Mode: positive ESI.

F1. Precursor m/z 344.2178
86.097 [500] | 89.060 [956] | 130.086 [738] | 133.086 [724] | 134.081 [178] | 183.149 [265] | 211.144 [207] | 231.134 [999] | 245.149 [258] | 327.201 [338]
Likely formula C16H29N3O5 ([M+H]+, ion C16H30N3O5+). Retention time: 192 s.

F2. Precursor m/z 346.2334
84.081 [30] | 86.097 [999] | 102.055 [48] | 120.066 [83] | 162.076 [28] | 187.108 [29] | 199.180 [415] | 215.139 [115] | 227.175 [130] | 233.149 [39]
Peaks explained: 227.175 C12H23N2O2+, 199.180 C11H23N2O+, 86.097 C5H12N+. Likely formula C16H31N3O5 ([M+H]+, ion C16H32N3O5+). Retention time: 194 s.

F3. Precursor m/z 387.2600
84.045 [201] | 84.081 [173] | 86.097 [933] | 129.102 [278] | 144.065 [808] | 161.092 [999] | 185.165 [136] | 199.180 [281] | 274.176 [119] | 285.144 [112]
Fragments: 199.180 C11H23N2O+, 161.092 C6H13N2O3+, 144.065 C6H10NO3+, 129.102 C6H13N2O+, 86.097 C5H12N+, 84.045 C4H6NO+. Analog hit: isoleucylisoleucyllysine | CCC(C)C(N)C(=O)NC(C(=O)NC(CCCCN)C(=O)O)C(C)CC | [M+H]+ | delta +13.9793 | +O -H2. Likely C18H34N4O5, observed as [M+H]+. Most simply CH2 oxidized to a carbonyl, position undetermined. The formula is firmer than the structure. Retention time: 196 s.

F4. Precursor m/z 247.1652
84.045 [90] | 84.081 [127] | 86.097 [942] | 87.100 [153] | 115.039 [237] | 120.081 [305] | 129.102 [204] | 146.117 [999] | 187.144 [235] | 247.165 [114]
Likely formula C11H22N2O4 ([M+H]+, ion C11H23N2O4+). Likely class: Carboxylic acids and derivatives. Retention time: 197 s.

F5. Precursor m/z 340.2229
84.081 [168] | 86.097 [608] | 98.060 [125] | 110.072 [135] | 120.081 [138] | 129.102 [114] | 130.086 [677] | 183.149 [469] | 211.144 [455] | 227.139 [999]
Assigned ions: 227.139 C11H19N2O3+, 183.149 C10H19N2O+, 130.086 C6H12NO2+, 86.097 C5H12N+. Likely formula C17H29N3O4 ([M+H]+, ion C17H30N3O4+). Retention time: 199 s.
Structure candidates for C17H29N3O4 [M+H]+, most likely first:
COC(=O)C1CCCN1C(=O)C1CCCN1C(=O)C(N)CC(C)C (in silico) (11%)
other (89%)

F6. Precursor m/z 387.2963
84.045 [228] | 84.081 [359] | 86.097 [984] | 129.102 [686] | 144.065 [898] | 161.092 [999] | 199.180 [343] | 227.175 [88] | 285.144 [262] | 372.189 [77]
Likely formula C19H38N4O4 ([M+H]+, ion C19H39N4O4+). Likely class: Polypeptides. Retention time: 201 s.

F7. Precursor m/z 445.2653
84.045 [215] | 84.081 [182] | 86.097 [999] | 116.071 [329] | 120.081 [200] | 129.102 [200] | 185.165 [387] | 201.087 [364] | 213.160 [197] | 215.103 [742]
Fragment formulas: 215.103 C9H15N2O4+, 201.087 C8H13N2O4+, 185.165 C10H21N2O+, 86.097 C5H12N+. Likely formula C20H36N4O7 ([M+H]+, ion C20H37N4O7+). Retention time: 201 s.

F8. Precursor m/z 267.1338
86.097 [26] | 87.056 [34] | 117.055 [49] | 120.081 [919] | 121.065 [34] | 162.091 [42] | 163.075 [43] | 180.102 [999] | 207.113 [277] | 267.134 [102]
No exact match. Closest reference: 3-hydroxypentanoyl phenylalanine, CCC(O)CC(=O)NC(Cc1ccccc1)C(=O)O ([M+H]+ 266.1387), shifted by +0.9952 (+N -CH). Formula C13H18N2O4, [M+H]+. The scaffold is a hypothesis. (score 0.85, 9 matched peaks). Retention time: 202 s.

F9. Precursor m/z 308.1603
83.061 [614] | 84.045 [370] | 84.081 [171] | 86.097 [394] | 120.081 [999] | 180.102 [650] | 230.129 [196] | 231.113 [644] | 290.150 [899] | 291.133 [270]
Likely formula C15H21N3O4 ([M+H]+, ion C15H22N3O4+). Likely class: Carboxylic acids and derivatives. Retention time: 203 s.
Structure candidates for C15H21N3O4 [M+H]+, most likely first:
COC(=O)C(Cc1ccccc1)NC(=O)C(N)CCC(N)=O (in silico) (21%)
other (79%)

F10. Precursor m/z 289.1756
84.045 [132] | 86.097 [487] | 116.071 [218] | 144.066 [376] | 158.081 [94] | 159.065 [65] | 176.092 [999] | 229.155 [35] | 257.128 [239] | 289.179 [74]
Likely formula C13H24N2O5 ([M+H]+, ion C13H25N2O5+). Likely class: Carboxylic acids and derivatives. Retention time: 203 s.

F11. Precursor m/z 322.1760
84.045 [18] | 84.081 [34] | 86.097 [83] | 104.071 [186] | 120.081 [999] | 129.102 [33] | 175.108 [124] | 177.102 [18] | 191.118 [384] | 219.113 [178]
Fragments: 219.113 C12H15N2O2+, 191.118 C11H15N2O+, 104.071 C4H10NO2+. Likely formula C16H23N3O4 ([M+H]+, ion C16H24N3O4+). Retention time: 203 s.

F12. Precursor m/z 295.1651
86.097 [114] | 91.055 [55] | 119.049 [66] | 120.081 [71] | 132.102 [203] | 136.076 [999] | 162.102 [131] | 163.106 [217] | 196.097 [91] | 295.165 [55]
Likely formula C15H22N2O4 ([M+H]+, ion C15H23N2O4+). Likely class: Carboxylic acids and derivatives. Retention time: 203 s.

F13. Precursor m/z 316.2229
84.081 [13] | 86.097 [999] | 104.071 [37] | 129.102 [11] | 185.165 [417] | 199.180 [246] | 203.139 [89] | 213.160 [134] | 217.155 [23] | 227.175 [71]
Main product ions: 213.160 C11H21N2O2+, 199.180 C11H23N2O+, 185.165 C10H21N2O+, 86.097 C5H12N+. Likely formula C15H29N3O4 ([M+H]+, ion C15H30N3O4+). Likely class: Polypeptides. Retention time: 204 s.

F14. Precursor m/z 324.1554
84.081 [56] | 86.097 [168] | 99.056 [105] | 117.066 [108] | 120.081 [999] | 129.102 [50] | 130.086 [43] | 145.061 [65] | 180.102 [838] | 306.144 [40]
Likely formula C15H21N3O5 ([M+H]+, ion C15H22N3O5+). Likely class: Carboxylic acids and derivatives. Retention time: 205 s.
Structure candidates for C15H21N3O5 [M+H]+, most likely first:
COC(=O)C(Cc1ccccc1)NC(=O)CNC(=O)C(N)CO (in silico) (17%)
other (83%)

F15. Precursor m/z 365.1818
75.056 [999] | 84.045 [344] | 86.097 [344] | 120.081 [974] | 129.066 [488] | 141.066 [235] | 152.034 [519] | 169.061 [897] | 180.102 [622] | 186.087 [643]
Main product ions: 186.087 C7H12N3O3+, 169.061 C7H9N2O3+, 75.056 C2H7N2O+. Likely formula C17H24N4O5 ([M+H]+, ion C17H25N4O5+). Likely class: Carboxylic acids and derivatives. Retention time: 205 s.
Structure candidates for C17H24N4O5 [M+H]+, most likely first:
COC(=O)C(Cc1ccccc1)NC(=O)C(CCC(N)=O)NC(=O)CN (in silico) (16%)
other (84%)

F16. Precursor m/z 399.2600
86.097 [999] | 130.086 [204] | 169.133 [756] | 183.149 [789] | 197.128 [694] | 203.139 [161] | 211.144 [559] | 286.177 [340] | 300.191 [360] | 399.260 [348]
Likely formula C19H34N4O5 ([M+H]+, ion C19H35N4O5+). Likely class: Polypeptides. Retention time: 206 s.
Structure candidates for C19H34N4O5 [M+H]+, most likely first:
CCC(C)C(NC(=O)C1CCCN1C(=O)C(N)C(C)C)C(=O)NC(C)C(=O)O (in silico) (6%)
CC(C)CC(NC(=O)C1CCCN1C(=O)C(N)C(C)C)C(=O)NC(C)C(=O)O (in silico) (6%)
other (88%)

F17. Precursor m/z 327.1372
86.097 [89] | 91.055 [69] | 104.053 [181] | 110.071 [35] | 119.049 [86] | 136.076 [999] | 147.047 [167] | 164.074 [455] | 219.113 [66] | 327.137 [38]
Likely formula C15H22N2O4S ([M+H]+, ion C15H23N2O4S+). Likely class: Carboxylic acids and derivatives. Retention time: 209 s.
Structure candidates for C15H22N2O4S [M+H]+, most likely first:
COC(=O)C(CCSC)NC(=O)C(N)Cc1ccc(O)cc1 (in silico) (22%)
other (78%)

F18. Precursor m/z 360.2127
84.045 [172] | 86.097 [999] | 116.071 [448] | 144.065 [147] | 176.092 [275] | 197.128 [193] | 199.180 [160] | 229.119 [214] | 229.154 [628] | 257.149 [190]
Fragment formulas: 229.154 C11H21N2O3+, 116.071 C5H10NO2+, 86.097 C5H12N+. Likely formula C16H29N3O6 ([M+H]+, ion C16H30N3O6+). Retention time: 209 s.

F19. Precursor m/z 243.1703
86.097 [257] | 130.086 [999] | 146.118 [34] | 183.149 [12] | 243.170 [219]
Likely formula C12H22N2O3 ([M+H]+, ion C12H23N2O3+). Likely class: Carboxylic acids and derivatives. Retention time: 210 s.

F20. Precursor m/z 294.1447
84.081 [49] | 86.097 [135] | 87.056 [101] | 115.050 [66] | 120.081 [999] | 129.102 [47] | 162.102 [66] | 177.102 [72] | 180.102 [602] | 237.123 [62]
Main product ions: 180.102 C10H14NO2+, 87.056 C3H7N2O+, 86.097 C5H12N+. Likely formula C14H19N3O4 ([M+H]+, ion C14H20N3O4+). Likely class: Carboxylic acids and derivatives. Retention time: 210 s.
Structure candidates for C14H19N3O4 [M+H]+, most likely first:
COC(=O)C(Cc1ccccc1)NC(=O)CNC(=O)CN (in silico) (21%)
other (79%)

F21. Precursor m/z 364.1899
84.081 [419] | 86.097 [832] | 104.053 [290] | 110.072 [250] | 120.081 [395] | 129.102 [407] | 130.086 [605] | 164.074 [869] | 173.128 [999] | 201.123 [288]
Likely formula C15H29N3O5S ([M+H]+, ion C15H30N3O5S+). Retention time: 213 s.

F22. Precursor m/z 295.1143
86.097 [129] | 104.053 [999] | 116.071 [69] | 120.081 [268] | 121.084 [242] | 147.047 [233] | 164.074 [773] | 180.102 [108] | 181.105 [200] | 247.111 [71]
Likely formula C11H22N2O3S2 ([M+H]+, ion C11H23N2O3S2+). Likely class: Carboxylic acids and derivatives. Retention time: 214 s.
Structure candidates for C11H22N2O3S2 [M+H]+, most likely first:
COC(=O)C(CCSC)NC(=O)C(N)CCSC (in silico) (19%)
other (81%)

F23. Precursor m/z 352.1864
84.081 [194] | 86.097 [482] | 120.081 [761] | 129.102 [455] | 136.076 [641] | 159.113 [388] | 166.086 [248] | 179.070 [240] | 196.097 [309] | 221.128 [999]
Peaks explained: 221.128 C12H17N2O2+, 136.076 C8H10NO+. Likely formula C17H25N3O5 ([M+H]+, ion C17H26N3O5+). Retention time: 214 s.

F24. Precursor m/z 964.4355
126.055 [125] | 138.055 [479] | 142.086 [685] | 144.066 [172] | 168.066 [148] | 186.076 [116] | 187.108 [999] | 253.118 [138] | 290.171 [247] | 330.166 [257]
Likely formula C40H65N7O20 ([M+H]+, ion C40H66N7O20+). Retention time: 215 s.

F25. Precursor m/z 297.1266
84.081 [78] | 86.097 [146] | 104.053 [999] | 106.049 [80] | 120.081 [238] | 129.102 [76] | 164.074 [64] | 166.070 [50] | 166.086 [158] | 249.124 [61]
Formula C14H20N2O3S, ion [M+H]+. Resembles H-Met-Phe-OH (c1ccccc1CC(NC(=O)C(N)CCSC)C(=O)O) but not peak for peak; possibly an isomer. Compound class: Organic acids and derivatives > Carboxylic acids and derivatives. Retention time: 215 s.

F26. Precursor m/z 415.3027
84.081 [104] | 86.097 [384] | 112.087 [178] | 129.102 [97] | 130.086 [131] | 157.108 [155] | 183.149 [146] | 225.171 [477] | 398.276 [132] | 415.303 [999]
Likely formula C19H38N6O4 ([M+H]+, ion C19H39N6O4+). Likely class: Polypeptides. Retention time: 217 s.

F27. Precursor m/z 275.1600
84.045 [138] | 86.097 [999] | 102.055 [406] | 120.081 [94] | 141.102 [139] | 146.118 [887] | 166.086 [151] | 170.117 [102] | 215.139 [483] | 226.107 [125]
Likely formula C12H22N2O5 ([M+H]+, ion C12H23N2O5+). Likely class: Carboxylic acids and derivatives. Retention time: 218 s.

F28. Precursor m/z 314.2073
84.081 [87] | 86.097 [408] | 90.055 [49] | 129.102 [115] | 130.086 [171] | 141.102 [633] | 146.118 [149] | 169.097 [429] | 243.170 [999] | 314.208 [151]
Fragments: 243.170 C12H23N2O3+, 169.097 C8H13N2O2+, 141.102 C7H13N2O+, 86.097 C5H12N+. Likely formula C15H27N3O4 ([M+H]+, ion C15H28N3O4+). Retention time: 219 s.

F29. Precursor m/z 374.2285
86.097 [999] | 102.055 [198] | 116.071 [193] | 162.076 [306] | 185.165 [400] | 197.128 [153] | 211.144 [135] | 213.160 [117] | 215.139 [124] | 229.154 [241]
Fragment formulas: 229.154 C11H21N2O3+, 185.165 C10H21N2O+, 162.076 C6H12NO4+, 116.071 C5H10NO2+, 102.055 C4H8NO2+, 86.097 C5H12N+. Likely formula C17H31N3O6 ([M+H]+, ion C17H32N3O6+). Retention time: 220 s.

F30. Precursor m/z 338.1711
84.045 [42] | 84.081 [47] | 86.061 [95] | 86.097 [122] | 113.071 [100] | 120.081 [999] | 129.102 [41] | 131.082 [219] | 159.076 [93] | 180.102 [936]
Likely formula C16H23N3O5 ([M+H]+, ion C16H24N3O5+). Retention time: 221 s.

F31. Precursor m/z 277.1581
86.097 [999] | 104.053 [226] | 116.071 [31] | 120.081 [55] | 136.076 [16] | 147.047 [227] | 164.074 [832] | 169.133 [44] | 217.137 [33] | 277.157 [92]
Likely formula C12H24N2O3S ([M+H]+, ion C12H25N2O3S+). Likely class: Carboxylic acids and derivatives. Retention time: 223 s.
Structure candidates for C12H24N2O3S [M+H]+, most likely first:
COC(=O)C(CCSC)NC(=O)C(N)CC(C)C (in silico) (12%)
other (88%)

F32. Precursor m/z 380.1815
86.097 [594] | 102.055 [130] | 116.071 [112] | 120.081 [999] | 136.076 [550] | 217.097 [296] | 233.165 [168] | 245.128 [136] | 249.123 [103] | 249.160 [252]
Fragments: 249.160 C14H21N2O2+, 245.128 C14H17N2O2+, 233.165 C14H21N2O+, 217.097 C12H13N2O2+, 136.076 C8H10NO+, 86.097 C5H12N+. Likely formula C18H25N3O6 ([M+H]+, ion C18H26N3O6+). Retention time: 224 s.

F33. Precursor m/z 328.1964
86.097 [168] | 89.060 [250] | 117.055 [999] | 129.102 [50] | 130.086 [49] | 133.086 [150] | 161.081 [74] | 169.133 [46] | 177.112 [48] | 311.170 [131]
Ion formula C13H30NO8+; adduct and structure open. Likely class: Carboxylic acids and derivatives. Retention time: 225 s.

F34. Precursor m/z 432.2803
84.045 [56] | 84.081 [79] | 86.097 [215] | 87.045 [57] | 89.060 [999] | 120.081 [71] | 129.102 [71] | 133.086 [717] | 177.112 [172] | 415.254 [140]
Peaks explained: 415.254 C18H39O10+, 177.112 C8H17O4+, 133.086 C6H13O3+, 89.060 C4H9O2+, 87.045 C4H7O2+. Ion formula C18H42NO10+; adduct and structure open. Likely class: Organooxygen compounds. Retention time: 226 s.

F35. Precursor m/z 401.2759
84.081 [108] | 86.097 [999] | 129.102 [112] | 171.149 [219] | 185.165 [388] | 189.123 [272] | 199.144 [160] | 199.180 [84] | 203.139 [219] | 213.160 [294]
Fragment formulas: 185.165 C10H21N2O+, 86.097 C5H12N+. Likely formula C19H36N4O5 ([M+H]+, ion C19H37N4O5+). Retention time: 227 s.

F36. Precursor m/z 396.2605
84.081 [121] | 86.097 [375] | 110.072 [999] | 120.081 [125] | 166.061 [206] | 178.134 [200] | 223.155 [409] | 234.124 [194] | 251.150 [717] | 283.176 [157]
Fragment formulas: 251.150 C12H19N4O2+, 110.072 C5H8N3+. Likely formula C19H33N5O4 ([M+H]+, ion C19H34N5O4+). Likely class: Polypeptides. Retention time: 227 s.

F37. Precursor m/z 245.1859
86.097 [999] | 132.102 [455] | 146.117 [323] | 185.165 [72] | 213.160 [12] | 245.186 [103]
Fragments: 185.165 C10H21N2O+, 146.117 C7H16NO2+, 132.102 C6H14NO2+, 86.097 C5H12N+. Likely formula C12H24N2O3 ([M+H]+, ion C12H25N2O3+). Likely class: Carboxylic acids and derivatives. Retention time: 228 s.
Structure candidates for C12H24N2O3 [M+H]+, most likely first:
H-Leu-Ile-OH, CCC(C)C(NC(=O)C(N)CC(C)C)C(=O)O (42%)
Leucylleucine, CC(C)CC(N)C(=O)NC(CC(C)C)C(=O)O (6%)
H-Ile-Leu-OH, CCC(C)C(N)C(=O)NC(CC(C)C)C(=O)O (4%)
other (48%)

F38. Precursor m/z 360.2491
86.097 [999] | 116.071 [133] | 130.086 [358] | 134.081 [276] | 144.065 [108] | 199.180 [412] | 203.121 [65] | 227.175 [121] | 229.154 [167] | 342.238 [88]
Likely formula C17H33N3O5 ([M+H]+, ion C17H34N3O5+). Retention time: 229 s.

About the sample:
Species named by the depositors: Lingulodinium
Acquired on: Q Exactive
Material: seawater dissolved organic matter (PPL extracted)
Method: positive mode
Setting: coastal pier, red tide bloom
Data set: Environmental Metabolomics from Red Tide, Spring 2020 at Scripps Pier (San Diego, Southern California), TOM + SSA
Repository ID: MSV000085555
